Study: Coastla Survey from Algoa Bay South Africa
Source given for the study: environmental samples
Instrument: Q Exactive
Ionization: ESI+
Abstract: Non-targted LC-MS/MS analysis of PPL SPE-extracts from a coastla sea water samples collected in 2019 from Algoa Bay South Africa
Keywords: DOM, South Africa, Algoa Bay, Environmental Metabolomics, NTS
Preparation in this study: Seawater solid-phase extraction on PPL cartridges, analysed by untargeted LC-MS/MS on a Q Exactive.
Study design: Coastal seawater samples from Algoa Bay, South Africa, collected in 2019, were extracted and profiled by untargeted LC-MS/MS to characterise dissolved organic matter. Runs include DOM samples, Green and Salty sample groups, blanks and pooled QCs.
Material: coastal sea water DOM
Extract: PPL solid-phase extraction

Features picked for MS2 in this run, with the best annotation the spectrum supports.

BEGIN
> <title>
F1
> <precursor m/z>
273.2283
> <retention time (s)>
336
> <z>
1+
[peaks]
81.0704 Th, 4 C6H9+;
83.0498 Th, 4 C5H7O+;
93.0703 Th, 6 C7H9+;
95.0497 Th, 4;
95.0860 Th, 5 C7H11+;
98.0605 Th, 7 C5H8NO+;
105.0702 Th, 5 C8H9+;
107.0860 Th, 12 C8H11+;
109.0651 Th, 4;
109.1014 Th, 4 C8H13+;
111.0447 Th, 5 C6H7O2+;
111.1172 Th, 8 C8H15+;
114.0665 Th, 98 C4H8N3O+;
119.0857 Th, 5 C9H11+;
121.1013 Th, 6 C9H13+;
128.0821 Th, 12 C5H10N3O+;
128.1435 Th, 65 C8H18N+;
131.0858 Th, 5 C10H11+;
133.1016 Th, 4;
135.0806 Th, 4;
139.1121 Th, 6 C9H15O+;
145.1012 Th, 4 C11H13+;
149.0961 Th, 9 C10H13O+;
159.1168 Th, 4;
160.1698 Th, 8 C9H22NO+;
167.1067 Th, 9;
182.1540 Th, 95 C11H20NO+ loss of C2H9N3O;
183.1003 Th, 6;
195.0998 Th, 4;
213.0915 Th, 4;
214.1801 Th, 51 C12H24NO2+ loss of CH5N3;
224.1757 Th, 30 C12H22N3O+ loss of CH7NO;
227.1045 Th, 5;
255.1046 Th, 6;
256.2016 Th, 7 C13H26N3O2+ loss of NH3;
273.2278 Th, 100 precursor
END
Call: Ion C13H29N4O2+, likely [M+H]+ of C13H28N4O2; structure open.

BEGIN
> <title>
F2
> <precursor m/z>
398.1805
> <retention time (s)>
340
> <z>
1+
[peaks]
109.0650 Th, 20 C7H9O+;
117.0548 Th, 23 C5H9O3+;
123.0807 Th, 17 C8H11O+;
133.1011 Th, 15;
135.0803 Th, 17 C9H11O+;
161.0961 Th, 16 C11H13O+;
177.0907 Th, 16 C11H13O2+;
189.0910 Th, 15 C12H13O2+;
215.1067 Th, 17 C14H15O2+;
229.1223 Th, 22 C15H17O2+;
243.1381 Th, 20 C16H19O2+;
257.1174 Th, 21 C16H17O3+;
257.1536 Th, 19 C17H21O2+;
267.1380 Th, 16 C18H19O2+;
271.1331 Th, 22 C17H19O3+;
271.1649 Th, 15;
275.1277 Th, 17 C16H19O4+;
285.1486 Th, 25 C18H21O3+;
289.1432 Th, 23 C17H21O4+;
299.1282 Th, 25 C18H19O4+ loss of CH9NO4;
299.1645 Th, 32;
303.1227 Th, 28 C17H19O5+ loss of C2H9NO3;
303.1591 Th, 22 C18H23O4+ loss of CH5NO4;
317.1385 Th, 54 C18H21O5+ loss of CH7NO3;
317.1749 Th, 36;
327.1595 Th, 28;
331.1175 Th, 17 C18H19O6+ loss of CH9NO2;
335.1490 Th, 54 C18H23O6+ loss of CH5NO2;
335.1856 Th, 16;
345.1328 Th, 49 C19H21O6+ loss of 2 H2O + NH3;
345.1703 Th, 59;
363.1432 Th, 100 C19H23O7+ loss of H2O + NH3;
363.1811 Th, 68;
381.1539 Th, 65 C19H25O8+ loss of NH3;
381.1923 Th, 27;
398.1837 Th, 15 precursor
END
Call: Ion C19H28NO8+, likely [M+NH4]+ of C19H24O8; structure open.

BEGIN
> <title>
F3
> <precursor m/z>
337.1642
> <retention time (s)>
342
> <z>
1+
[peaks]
87.0447 Th, 12 C4H7O2+;
99.0445 Th, 13 C5H7O2+;
107.0860 Th, 19 C8H11+;
109.0652 Th, 14 C7H9O+;
119.0858 Th, 14 C9H11+;
123.0804 Th, 14 C8H11O+;
133.1013 Th, 16;
135.0806 Th, 15 C9H11O+;
151.0751 Th, 11 C9H11O2+;
159.1170 Th, 12 C12H15+;
161.0962 Th, 17 C11H13O+;
171.1167 Th, 16 C13H15+;
173.0958 Th, 15 C12H13O+;
175.1121 Th, 15 C12H15O+;
185.1329 Th, 14 C14H17+;
187.1116 Th, 14 C13H15O+;
189.0907 Th, 11 C12H13O2+;
199.1118 Th, 13 C14H15O+;
213.1272 Th, 16 C15H17O+;
217.1220 Th, 18 C14H17O2+;
227.1435 Th, 13 C16H19O+;
231.1376 Th, 18 C15H19O2+;
241.1223 Th, 17 C16H17O2+ loss of C2H8O4;
245.1147 Th, 12;
245.1538 Th, 13 C16H21O2+ loss of C2H4O4;
255.1384 Th, 18 C17H19O2+ loss of CH6O4;
259.1336 Th, 22 C16H19O3+ loss of C2H6O3;
273.1490 Th, 28 C17H21O3+ loss of CH2O2 + H2O;
277.1441 Th, 13 C16H21O4+ loss of C2H4O2;
291.1606 Th, 19;
301.1438 Th, 29 C18H21O4+ loss of 2 H2O;
305.1489 Th, 17;
319.1170 Th, 13;
319.1552 Th, 45 C18H23O5+ loss of H2O;
320.1532 Th, 13;
337.1638 Th, 100 precursor
END
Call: The ion is C18H25O6+.

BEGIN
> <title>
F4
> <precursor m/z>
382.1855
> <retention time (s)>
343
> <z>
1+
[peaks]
119.0857 Th, 18 C9H11+;
123.0803 Th, 14 C8H11O+;
131.0704 Th, 23 C6H11O3+;
145.1013 Th, 13 C11H13+;
159.1168 Th, 13 C12H15+;
161.0964 Th, 14 C11H13O+;
173.0957 Th, 17 C12H13O+;
199.1112 Th, 15 C14H15O+;
217.1220 Th, 13 C14H17O2+;
227.1069 Th, 16;
231.1381 Th, 13 C15H19O2+;
241.1224 Th, 21 C16H17O2+;
245.1171 Th, 14 C15H17O3+;
255.1376 Th, 25 C17H19O2+;
257.1531 Th, 14 C17H21O2+;
259.1327 Th, 19 C16H19O3+;
269.1172 Th, 14 C17H17O3+;
273.1482 Th, 21 C17H21O3+;
283.1327 Th, 22 C18H19O3+ loss of CH9NO4;
287.1279 Th, 23 C17H19O4+ loss of C2H9NO3;
301.1433 Th, 56 C18H21O4+ loss of CH7NO3;
301.1794 Th, 18;
305.1385 Th, 17 C17H21O5+ loss of C2H7NO2;
311.1275 Th, 13 C19H19O4+ loss of H9NO3;
311.1638 Th, 13;
319.1538 Th, 47 C18H23O5+ loss of CH5NO2;
329.1380 Th, 49 C19H21O5+ loss of 2 H2O + NH3;
329.1751 Th, 32;
333.1342 Th, 15 C18H21O6+ loss of CH7NO;
347.1119 Th, 13;
347.1487 Th, 100 C19H23O6+ loss of H2O + NH3;
347.1857 Th, 38;
364.1754 Th, 15 C19H26NO6+ loss of H2O;
365.1591 Th, 88 C19H25O7+ loss of NH3;
365.1976 Th, 19;
382.1900 Th, 35 precursor
END
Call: The ion is C19H28NO7+.

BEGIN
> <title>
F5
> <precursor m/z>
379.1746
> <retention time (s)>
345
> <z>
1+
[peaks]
93.0703 Th, 13 C7H9+;
95.0495 Th, 11 C6H7O+;
105.0702 Th, 9 C8H9+;
107.0856 Th, 10 C8H11+;
119.0857 Th, 12 C9H11+;
123.0807 Th, 12 C8H11O+;
133.1011 Th, 10;
135.0803 Th, 11 C9H11O+;
139.0752 Th, 10 C8H11O2+;
145.1013 Th, 10 C11H13+;
157.1011 Th, 10 C12H13+;
159.0804 Th, 10 C11H11O+;
159.1167 Th, 10 C12H15+;
161.0960 Th, 11 C11H13O+;
171.1170 Th, 11 C13H15+;
173.0959 Th, 10 C12H13O+;
175.1115 Th, 12 C12H15O+;
187.1124 Th, 10 C13H15O+;
189.0910 Th, 9 C12H13O2+;
213.1270 Th, 10 C15H17O+;
229.1215 Th, 10;
241.1223 Th, 12 C16H17O2+;
255.1374 Th, 16 C17H19O2+;
269.1540 Th, 13 C18H21O2+;
287.1332 Th, 9;
287.1628 Th, 10;
297.1488 Th, 13 C19H21O3+ loss of CH6O4;
301.1444 Th, 13 C18H21O4+ loss of C2H6O3;
315.1594 Th, 20 C19H23O4+ loss of CH2O2 + H2O;
333.1706 Th, 12 C19H25O5+ loss of CH2O2;
343.1539 Th, 22 C20H23O5+ loss of 2 H2O;
343.1914 Th, 9;
361.1262 Th, 9;
361.1656 Th, 31 C20H25O6+ loss of H2O;
362.1628 Th, 10;
379.1740 Th, 100 precursor
END
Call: The ion is C20H27O7+.

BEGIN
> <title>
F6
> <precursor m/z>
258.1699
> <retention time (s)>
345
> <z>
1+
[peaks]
91.0547 Th, 16 C7H7+;
93.0704 Th, 12 C7H9+;
95.0495 Th, 6 C6H7O+;
95.0859 Th, 20 C7H11+;
98.0604 Th, 5 C5H8NO+;
99.0445 Th, 8 C5H7O2+;
105.0701 Th, 13 C8H9+;
107.0859 Th, 8 C8H11+;
109.0649 Th, 5 C7H9O+;
109.1015 Th, 18 C8H13+;
119.0857 Th, 41 C9H11+;
121.1012 Th, 7 C9H13+;
123.0807 Th, 10 C8H11O+;
135.1169 Th, 5 C10H15+;
137.0961 Th, 100 C9H13O+;
139.0754 Th, 5 C8H11O2+;
147.0808 Th, 10 C10H11O+;
159.1164 Th, 5 C12H15+ loss of CH9NO4;
163.1115 Th, 8 C11H15O+ loss of C2H9NO3;
165.0910 Th, 71 C10H13O2+ loss of C3H11NO2;
177.1273 Th, 10 C12H17O+ loss of CH7NO3;
179.1064 Th, 12 C11H15O2+ loss of C2H9NO2;
180.1380 Th, 8 C11H18NO+ loss of C2H6O3;
181.0865 Th, 5 C10H13O3+ loss of C3H11NO;
181.1224 Th, 8 C11H17O2+ loss of C2H7NO2;
183.1016 Th, 6 C10H15O3+ loss of C3H9NO;
195.1379 Th, 12 C12H19O2+ loss of CH5NO2;
197.1172 Th, 38 C11H17O3+ loss of C2H7NO;
198.1483 Th, 6 C11H20NO2+ loss of C2H4O2;
205.1224 Th, 18 C13H17O2+ loss of 2 H2O + NH3;
208.1331 Th, 71 C12H18NO2+ loss of CH6O2;
223.1327 Th, 25 C13H19O3+ loss of H2O + NH3;
226.1436 Th, 46 C12H20NO3+ loss of CH4O;
241.1077 Th, 6;
241.1434 Th, 28 C13H21O4+ loss of NH3;
258.1703 Th, 15 precursor
END
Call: The ion is C13H24NO4+.

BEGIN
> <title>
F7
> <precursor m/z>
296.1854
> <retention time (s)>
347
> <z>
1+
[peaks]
85.0653 Th, 3;
87.0446 Th, 10 C4H7O2+;
89.0602 Th, 3;
93.0704 Th, 13 C7H9+;
107.0859 Th, 3;
112.0760 Th, 2;
121.0650 Th, 4 C8H9O+;
124.0759 Th, 10 C7H10NO+;
128.0707 Th, 2;
131.0704 Th, 8 C6H11O3+;
134.0604 Th, 2;
135.0807 Th, 3;
136.0758 Th, 4 C8H10NO+;
137.0961 Th, 4 C9H13O+;
145.0860 Th, 100 C7H13O3+;
153.0909 Th, 3;
168.1022 Th, 2;
176.1063 Th, 3;
190.1217 Th, 2;
204.1380 Th, 2;
211.1325 Th, 3;
215.1066 Th, 3;
218.1201 Th, 2;
219.1017 Th, 2;
232.1329 Th, 6 C14H18NO2+ loss of C2H8O2;
233.1172 Th, 3;
236.1274 Th, 2;
261.1124 Th, 5;
261.1484 Th, 3;
264.1248 Th, 2;
264.1592 Th, 20 C15H22NO3+ loss of CH4O;
278.1415 Th, 4;
278.1761 Th, 3;
279.1227 Th, 5;
279.1822 Th, 11;
296.1864 Th, 20 precursor
END
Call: The ion is C16H26NO4+.

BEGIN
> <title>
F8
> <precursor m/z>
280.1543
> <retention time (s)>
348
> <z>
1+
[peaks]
79.0547 Th, 18 C6H7+;
93.0704 Th, 48 C7H9+;
96.0812 Th, 21 C6H10N+;
97.0652 Th, 100 C6H9O+;
98.0605 Th, 19 C5H8NO+;
105.0703 Th, 43 C8H9+;
107.0859 Th, 28 C8H11+;
110.0604 Th, 42 C6H8NO+;
121.0650 Th, 17 C8H9O+;
122.0602 Th, 29 C7H8NO+;
124.0759 Th, 79 C7H10NO+;
125.0599 Th, 69 C7H9O2+;
134.0601 Th, 16 C8H8NO+;
135.0804 Th, 35 C9H11O+;
145.0860 Th, 35 C7H13O3+;
145.1010 Th, 19 C11H13+;
146.0888 Th, 34;
148.0753 Th, 31 C9H10NO+;
152.0706 Th, 55 C8H10NO2+;
157.0861 Th, 19 C8H13O3+;
157.1012 Th, 14 C12H13+;
159.1168 Th, 27 C12H15+;
176.1065 Th, 20 C11H14NO+;
188.1060 Th, 15;
202.1222 Th, 41 C13H16NO+ loss of C2H6O3;
203.1066 Th, 13 C13H15O2+ loss of C2H7NO2;
217.1221 Th, 15 C14H17O2+ loss of CH5NO2;
220.1318 Th, 20;
230.1174 Th, 65 C14H16NO2+ loss of CH6O2;
234.1482 Th, 35 C14H20NO2+ loss of CH2O2;
245.1170 Th, 15 C15H17O3+ loss of H2O + NH3;
248.0919 Th, 13;
248.1280 Th, 49 C14H18NO3+ loss of CH4O;
262.1444 Th, 93 C15H20NO3+ loss of H2O;
263.1273 Th, 31 C15H19O4+ loss of NH3;
280.1554 Th, 86 precursor
END
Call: The ion is C15H22NO4+.

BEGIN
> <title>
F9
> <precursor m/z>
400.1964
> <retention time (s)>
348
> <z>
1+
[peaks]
95.0495 Th, 22 C6H7O+;
97.0652 Th, 23 C6H9O+;
107.0858 Th, 20 C8H11+;
109.0649 Th, 23 C7H9O+;
115.0754 Th, 23 C6H11O2+;
117.0548 Th, 28 C5H9O3+;
119.0856 Th, 19 C9H11+;
123.0807 Th, 22 C8H11O+;
133.1014 Th, 19;
159.1168 Th, 20 C12H15+;
161.0959 Th, 19 C11H13O+;
163.0753 Th, 20 C10H11O2+;
187.1113 Th, 19 C13H15O+;
203.1065 Th, 18 C13H15O2+;
245.1162 Th, 23;
259.1328 Th, 29 C16H19O3+;
273.1482 Th, 27 C17H21O3+;
287.1278 Th, 30 C17H19O4+;
291.1227 Th, 20 C16H19O5+;
291.1590 Th, 23 C17H23O4+;
301.1433 Th, 38 C18H21O4+ loss of CH9NO4;
301.1802 Th, 20;
305.1384 Th, 36 C17H21O5+ loss of C2H9NO3;
319.1539 Th, 60 C18H23O5+ loss of CH7NO3;
323.1479 Th, 21;
329.1376 Th, 22;
329.1748 Th, 28;
333.1336 Th, 21 C18H21O6+ loss of CH9NO2;
337.1643 Th, 40 C18H25O6+ loss of CH5NO2;
347.1485 Th, 63 C19H23O6+ loss of 2 H2O + NH3;
347.1858 Th, 39;
351.1440 Th, 23 C18H23O7+ loss of CH7NO;
359.1472 Th, 26;
365.1591 Th, 100 C19H25O7+ loss of H2O + NH3;
365.1971 Th, 30;
383.1713 Th, 46 C19H27O8+ loss of NH3
END
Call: Ion C19H30NO8+, likely [M+NH4]+ of C19H26O8; structure open.

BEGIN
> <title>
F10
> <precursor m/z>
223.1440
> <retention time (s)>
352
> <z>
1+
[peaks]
83.0861 Th, 8 C6H11+;
93.0702 Th, 1 C7H9+;
96.0448 Th, 7 C5H6NO+;
98.0604 Th, 17 C5H8NO+;
105.0702 Th, 1 C8H9+;
107.0858 Th, 3 C8H11+;
108.0811 Th, 1 C7H10N+;
109.0651 Th, 1 C7H9O+;
109.1013 Th, 2 C8H13+;
119.0856 Th, 2 C9H11+;
121.1014 Th, 2 C9H13+;
122.0602 Th, 1 C7H8NO+;
123.0807 Th, 1 C8H11O+;
125.0710 Th, 1 C6H9N2O+ loss of C6H10O;
126.0914 Th, 22 C7H12NO+ loss of C5H7NO;
131.0858 Th, 1 C10H11+ loss of C2H8N2O2;
133.1013 Th, 1;
135.0804 Th, 2 C9H11O+ loss of C3H8N2O;
135.1168 Th, 1 C10H15+ loss of C2H4N2O2;
136.0757 Th, 9 C8H10NO+ loss of C4H9NO;
137.0961 Th, 1 C9H13O+ loss of C3H6N2O;
145.1012 Th, 2 C11H13+ loss of CH6N2O2;
149.0961 Th, 2 C10H13O+ loss of C2H6N2O;
150.0913 Th, 9 C9H12NO+ loss of C3H7NO;
159.1168 Th, 2;
163.0753 Th, 2 C10H11O2+ loss of C2H8N2;
163.1116 Th, 4 C11H15O+ loss of CH4N2O;
165.0909 Th, 1 C10H13O2+ loss of C2H6N2;
177.0911 Th, 2 C11H13O2+ loss of CH6N2;
177.1271 Th, 3;
178.1225 Th, 8 C11H16NO+ loss of CH3NO;
187.1119 Th, 1;
205.0065 Th, 4;
205.1227 Th, 3;
206.1172 Th, 2 C12H16NO2+ loss of NH3;
223.1445 Th, 100 precursor
END
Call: The ion is C12H19N2O2+.

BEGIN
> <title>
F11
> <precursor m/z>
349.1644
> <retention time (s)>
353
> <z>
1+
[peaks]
81.0705 Th, 10 C6H9+;
93.0703 Th, 8 C7H9+;
95.0497 Th, 9 C6H7O+;
95.0860 Th, 10 C7H11+;
105.0704 Th, 9 C8H9+;
107.0858 Th, 12 C8H11+;
109.0652 Th, 9 C7H9O+;
119.0858 Th, 10 C9H11+;
123.0804 Th, 8 C8H11O+;
133.1014 Th, 10;
135.0807 Th, 9 C9H11O+;
151.0752 Th, 9 C9H11O2+;
157.1011 Th, 11 C12H13+;
159.1166 Th, 9 C12H15+;
171.1164 Th, 9 C13H15+;
173.0961 Th, 11 C12H13O+;
177.0902 Th, 9 C11H13O2+;
187.1116 Th, 8 C13H15O+;
211.1117 Th, 9 C15H15O+;
225.1274 Th, 10 C16H17O+;
229.1217 Th, 9 C15H17O2+;
243.1375 Th, 14 C16H19O2+;
253.1223 Th, 8 C17H17O2+ loss of C2H8O4;
257.1542 Th, 10 C17H21O2+ loss of C2H4O4;
267.1383 Th, 9 C18H19O2+ loss of CH6O4;
271.1339 Th, 14 C17H19O3+ loss of C2H6O3;
285.1490 Th, 21 C18H21O3+ loss of CH2O2 + H2O;
289.1449 Th, 11;
303.1591 Th, 14 C18H23O4+ loss of CH2O2;
313.1434 Th, 16 C19H21O4+ loss of 2 H2O;
313.1811 Th, 10;
317.0934 Th, 10;
317.1489 Th, 9;
331.1546 Th, 29 C19H23O5+ loss of H2O;
331.1912 Th, 11;
349.1637 Th, 100 precursor
END
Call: The ion is C19H25O6+.

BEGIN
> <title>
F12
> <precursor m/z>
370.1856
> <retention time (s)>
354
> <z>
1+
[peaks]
95.0859 Th, 12 C7H11+;
103.0757 Th, 12 C5H11O2+;
107.0857 Th, 13 C8H11+;
117.0549 Th, 51 C5H9O3+;
119.0856 Th, 15 C9H11+;
123.0804 Th, 13 C8H11O+;
145.1013 Th, 12 C11H13+;
149.0961 Th, 12 C10H13O+;
161.0963 Th, 15 C11H13O+;
177.0909 Th, 15 C11H13O2+;
187.1116 Th, 16 C13H15O+;
201.1272 Th, 13 C14H17O+;
215.1070 Th, 16;
229.1223 Th, 25 C15H17O2+;
233.1169 Th, 13 C14H17O3+;
243.1378 Th, 23 C16H19O2+;
245.1535 Th, 15 C16H21O2+;
247.1326 Th, 15 C15H19O3+;
257.1176 Th, 20 C16H17O3+;
261.1487 Th, 19 C16H21O3+;
271.1329 Th, 29 C17H19O3+ loss of CH9NO4;
271.1687 Th, 13;
275.1279 Th, 31 C16H19O4+ loss of C2H9NO3;
289.1436 Th, 58 C17H21O4+ loss of CH7NO3;
289.1793 Th, 14;
293.1383 Th, 22 C16H21O5+ loss of C2H7NO2;
299.1279 Th, 20 C18H19O4+ loss of H9NO3;
299.1638 Th, 14;
303.1224 Th, 16 C17H19O5+ loss of CH9NO2;
307.1541 Th, 45 C17H23O5+ loss of CH5NO2;
317.1381 Th, 53 C18H21O5+ loss of 2 H2O + NH3;
317.1747 Th, 30;
321.1335 Th, 21 C17H21O6+ loss of CH7NO;
335.1487 Th, 100 C18H23O6+ loss of H2O + NH3;
335.1856 Th, 32;
353.1589 Th, 59 C18H25O7+ loss of NH3
END
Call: Ion C18H28NO7+, likely [M+NH4]+ of C18H24O7; structure open.

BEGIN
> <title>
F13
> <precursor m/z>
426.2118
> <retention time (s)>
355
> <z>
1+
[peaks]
95.0860 Th, 18 C7H11+;
107.0860 Th, 18 C8H11+;
109.0652 Th, 22 C7H9O+;
117.0549 Th, 30 C5H9O3+;
119.0860 Th, 20 C9H11+;
131.0708 Th, 23 C6H11O3+;
133.1012 Th, 17;
161.0959 Th, 17 C11H13O+;
215.1067 Th, 20 C14H15O2+;
229.1219 Th, 19 C15H17O2+;
243.1378 Th, 19 C16H19O2+;
267.1385 Th, 17 C18H19O2+;
271.1335 Th, 22;
285.1485 Th, 26 C18H21O3+;
299.1288 Th, 17 C18H19O4+;
299.1648 Th, 25 C19H23O3+;
303.1594 Th, 18 C18H23O4+;
313.1437 Th, 31 C19H21O4+;
317.1387 Th, 21 C18H21O5+;
327.1598 Th, 41 C20H23O4+ loss of CH9NO4;
331.1548 Th, 23 C19H23O5+ loss of C2H9NO3;
345.1328 Th, 28 C19H21O6+ loss of C2H11NO2;
345.1703 Th, 54 C20H25O5+ loss of CH7NO3;
349.1656 Th, 23 C19H25O6+ loss of C2H7NO2;
355.1526 Th, 25;
359.1500 Th, 24 C20H23O6+ loss of CH9NO2;
363.1406 Th, 34;
363.1828 Th, 29;
373.1649 Th, 65 C21H25O6+ loss of 2 H2O + NH3;
373.2028 Th, 28;
377.1614 Th, 21;
391.1366 Th, 45;
391.1759 Th, 100 C21H27O7+ loss of H2O + NH3;
409.1473 Th, 38;
409.1938 Th, 45;
426.2160 Th, 28 precursor
END
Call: Ion C21H32NO8+, likely [M+NH4]+ of C21H28O8; structure open.

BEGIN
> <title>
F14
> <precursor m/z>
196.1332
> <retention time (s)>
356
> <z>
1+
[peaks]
79.0547 Th, 1;
81.0705 Th, 1;
95.0860 Th, 2;
105.0703 Th, 3;
107.0739 Th, 1;
107.0859 Th, 4;
108.0810 Th, 1;
109.1014 Th, 2;
110.0606 Th, 1;
113.9640 Th, 5;
122.0965 Th, 3;
124.0763 Th, 1;
131.9745 Th, 1;
133.0648 Th, 3;
136.0755 Th, 3;
138.0909 Th, 2;
150.0912 Th, 13 C9H12NO+ loss of C2H6O;
150.1272 Th, 3;
152.1071 Th, 2;
163.0991 Th, 2;
164.0702 Th, 2;
178.1226 Th, 100 C11H16NO+ loss of H2O;
196.1331 Th, 89 precursor
END
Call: The ion is C11H18NO2+.

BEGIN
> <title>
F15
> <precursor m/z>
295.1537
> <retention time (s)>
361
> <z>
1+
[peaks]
83.0498 Th, 17 C5H7O+;
89.0602 Th, 27 C4H9O2+;
95.0862 Th, 15 C7H11+;
105.0703 Th, 19 C8H9+;
107.0859 Th, 23 C8H11+;
109.0651 Th, 21 C7H9O+;
119.0857 Th, 25 C9H11+;
121.1014 Th, 19 C9H13+;
123.0805 Th, 22 C8H11O+;
133.1013 Th, 22;
135.0806 Th, 17 C9H11O+;
145.1011 Th, 19 C11H13+;
147.0806 Th, 18 C10H11O+;
147.1168 Th, 16 C11H15+;
151.0755 Th, 15 C9H11O2+;
157.1011 Th, 20 C12H13+;
159.1168 Th, 21 C12H15+;
161.0961 Th, 27 C11H13O+;
171.1166 Th, 21 C13H15+;
173.0963 Th, 16 C12H13O+;
175.1116 Th, 27 C12H15O+;
189.0909 Th, 18 C12H13O2+;
189.1275 Th, 31 C13H17O+;
199.1118 Th, 18 C14H15O+ loss of C2H8O4;
203.1066 Th, 26 C13H15O2+ loss of C3H8O3;
217.0868 Th, 15 C13H13O3+ loss of C3H10O2;
217.1226 Th, 43 C14H17O2+ loss of C2H6O3;
221.1156 Th, 17;
231.1377 Th, 44 C15H19O2+ loss of CH2O2 + H2O;
235.1321 Th, 33 C14H19O3+ loss of C2H4O2;
245.1170 Th, 17 C15H17O3+ loss of CH6O2;
249.1481 Th, 34 C15H21O3+ loss of CH2O2;
259.1333 Th, 34 C16H19O3+ loss of 2 H2O;
263.1258 Th, 17;
277.1442 Th, 65 C16H21O4+ loss of H2O;
295.1525 Th, 100 precursor
END
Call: Ion C16H23O5+, likely [M+H]+ of C16H22O5; structure open.

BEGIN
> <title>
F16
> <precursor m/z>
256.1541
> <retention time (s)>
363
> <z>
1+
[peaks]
83.0497 Th, 4 C5H7O+;
85.0289 Th, 23 C4H5O2+;
93.0704 Th, 4;
95.0860 Th, 17 C7H11+;
97.0652 Th, 12 C6H9O+;
107.0858 Th, 16 C8H11+;
109.0650 Th, 5 C7H9O+;
109.1015 Th, 4 C8H13+;
111.0443 Th, 5 C6H7O2+;
111.0808 Th, 4;
113.0964 Th, 5 C7H13O+;
119.0856 Th, 3;
121.0650 Th, 9 C8H9O+;
125.0962 Th, 38 C8H13O+;
133.1012 Th, 5;
135.0805 Th, 4 C9H11O+;
137.0961 Th, 35 C9H13O+;
139.0753 Th, 27 C8H11O2+;
151.1117 Th, 6 C10H15O+;
153.0910 Th, 11 C9H13O2+;
155.1066 Th, 10 C9H15O2+;
161.0961 Th, 15 C11H13O+ loss of C2H9NO3;
163.0752 Th, 14 C10H11O2+ loss of C3H11NO2;
175.1119 Th, 5 C12H15O+ loss of CH7NO3;
179.1066 Th, 27 C11H15O2+ loss of C2H7NO2;
181.0859 Th, 9 C10H13O3+ loss of C3H9NO;
193.1223 Th, 12 C12H17O2+ loss of CH5NO2;
196.1329 Th, 3;
197.1172 Th, 17 C11H17O3+ loss of C2H5NO;
203.1065 Th, 13 C13H15O2+ loss of 2 H2O + NH3;
211.1304 Th, 3;
221.1171 Th, 49 C13H17O3+ loss of H2O + NH3;
224.1268 Th, 3;
238.1473 Th, 2;
239.1277 Th, 100 C13H19O4+ loss of NH3;
256.1555 Th, 3 precursor
END
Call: The ion is C13H22NO4+.

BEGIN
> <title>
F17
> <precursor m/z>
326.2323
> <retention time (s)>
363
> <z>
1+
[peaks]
79.0548 Th, 6 C6H7+;
81.0704 Th, 61 C6H9+;
89.0602 Th, 7;
98.0604 Th, 8 C5H8NO+;
99.0809 Th, 31 C6H11O+;
101.0601 Th, 27 C5H9O2+;
103.0393 Th, 13 C4H7O3+;
103.0757 Th, 12 C5H11O2+;
109.0651 Th, 52 C7H9O+;
117.0548 Th, 5 C5H9O3+;
118.0865 Th, 9 C5H12NO2+;
119.0856 Th, 3;
130.0863 Th, 28 C6H12NO2+;
141.0909 Th, 100 C8H13O2+;
145.1223 Th, 3;
159.1166 Th, 3;
186.1487 Th, 5 C10H20NO2+;
203.1070 Th, 4;
217.1218 Th, 4;
231.1016 Th, 5;
231.1374 Th, 3;
245.1171 Th, 5;
245.1535 Th, 5 C16H21O2+ loss of C2H11NO2;
249.1116 Th, 5;
256.1545 Th, 4 C13H22NO4+ loss of C5H10;
258.1698 Th, 20 C13H24NO4+ loss of C5H8;
263.1280 Th, 8;
273.1124 Th, 3;
273.1489 Th, 5;
277.1070 Th, 3;
291.1228 Th, 15;
291.1592 Th, 13;
308.1538 Th, 3;
309.1332 Th, 15;
309.1696 Th, 8;
326.2333 Th, 56 precursor
END
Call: The ion is C18H32NO4+.

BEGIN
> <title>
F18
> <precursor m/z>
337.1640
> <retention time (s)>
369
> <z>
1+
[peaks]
95.0497 Th, 13 C6H7O+;
95.0859 Th, 14 C7H11+;
99.0445 Th, 13 C5H7O2+;
107.0858 Th, 15 C8H11+;
109.0651 Th, 16 C7H9O+;
119.0855 Th, 14 C9H11+;
133.1012 Th, 16;
135.0805 Th, 17 C9H11O+;
145.1012 Th, 17 C11H13+;
149.0961 Th, 14 C10H13O+;
157.1012 Th, 16 C12H13+;
159.1169 Th, 15 C12H15+;
161.0964 Th, 17 C11H13O+;
171.1167 Th, 16 C13H15+;
175.1120 Th, 18 C12H15O+;
185.1324 Th, 14 C14H17+;
187.1118 Th, 13 C13H15O+;
189.1271 Th, 13 C13H17O+;
199.1117 Th, 13 C14H15O+;
213.1275 Th, 18 C15H17O+;
217.1220 Th, 16 C14H17O2+;
227.1433 Th, 14 C16H19O+;
231.1369 Th, 20;
241.1221 Th, 19 C16H17O2+ loss of C2H8O4;
245.1154 Th, 14;
245.1536 Th, 17 C16H21O2+ loss of C2H4O4;
255.1384 Th, 17 C17H19O2+ loss of CH6O4;
259.1325 Th, 26 C16H19O3+ loss of C2H6O3;
273.1486 Th, 34 C17H21O3+ loss of CH2O2 + H2O;
291.1595 Th, 25 C17H23O4+ loss of CH2O2;
301.1436 Th, 29 C18H21O4+ loss of 2 H2O;
305.1437 Th, 14;
319.1541 Th, 49 C18H23O5+ loss of H2O;
319.1911 Th, 15;
320.1541 Th, 14;
337.1632 Th, 100 precursor
END
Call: The ion is C18H25O6+.
